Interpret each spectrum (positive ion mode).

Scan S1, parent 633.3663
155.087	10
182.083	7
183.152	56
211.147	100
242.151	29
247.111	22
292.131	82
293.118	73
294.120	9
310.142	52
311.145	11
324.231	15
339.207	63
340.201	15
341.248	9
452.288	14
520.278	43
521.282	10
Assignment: Likely formula C31H48N6O8 ([M+H]+, ion C31H49N6O8+). Retention 3.1 min.
Peak formulas, by exact mass: 155.087 C12H11+; 182.083 C9H12NO3+; 183.152 C10H19N2O+; 211.147 C11H19N2O2+; 242.151 C11H20N3O3+; 292.131 C14H18N3O4+

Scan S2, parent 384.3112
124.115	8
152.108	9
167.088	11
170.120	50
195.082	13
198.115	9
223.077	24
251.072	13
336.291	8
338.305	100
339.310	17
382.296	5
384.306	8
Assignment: The ion is C22H42NO4+. Retention 6.9 min.
Peak formulas, by exact mass: 152.108 C9H14NO+; 167.088 C13H11+; 170.120 C9H16NO2+; 198.115 C10H16NO3+; 336.291 C21H38NO2+; 338.305 C21H40NO2+

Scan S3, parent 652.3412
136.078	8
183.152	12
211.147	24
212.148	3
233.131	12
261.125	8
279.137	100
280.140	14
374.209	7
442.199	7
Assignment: Likely formula C34H45N5O8 ([M+H]+, ion C34H46N5O8+). Retention 3.2 min.
Peak formulas, by exact mass: 136.078 C8H10NO+; 183.152 C10H19N2O+; 261.125 C14H17N2O3+
Structure candidates for C34H45N5O8 [M+H]+, most likely first: CC(C)CC(N)C(=O)N1CCCC1C(=O)NC(Cc1ccc(O)cc1)C(=O)N1CCCC1C(=O)NC(Cc1ccc(O)cc1)C(=O)O: 0.46; CCC(C)C(N)C(=O)N1CCCC1C(=O)NC(Cc1ccc(O)cc1)C(=O)N1CCCC1C(=O)NC(Cc1ccc(O)cc1)C(=O)O (in silico): 0.06; none of these: 0.48

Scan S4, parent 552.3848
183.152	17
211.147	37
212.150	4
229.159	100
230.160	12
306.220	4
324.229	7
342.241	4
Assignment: Likely formula C28H49N5O6 ([M+H]+, ion C28H50N5O6+). Likely class: Carboxylic acids and derivatives. Retention 3.9 min.
Peak formulas, by exact mass: 183.152 C10H19N2O+; 229.159 C16H21O+
Structure candidates for C28H49N5O6 [M+H]+, most likely first: CCC(C)C(N)C(=O)N1CCCC1C(=O)NC(C(=O)N1CCCC1C(=O)NC(C(=O)O)C(C)CC)C(C)CC (in silico): 0.16; CC(C)CC(N)C(=O)N1CCCC1C(=O)NC(CC(C)C)C(=O)N1CCCC1C(=O)NC(CC(C)C)C(=O)O: 0.05; none of these: 0.79

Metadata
Organisms in the study include: Xanthomonas retroflexus, Paenibacillus amylolyticus
Instrument: microTOF LC
Time: 48 h
Extract: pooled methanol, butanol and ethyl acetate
Medium: 50% tryptic soy agar
Dataset: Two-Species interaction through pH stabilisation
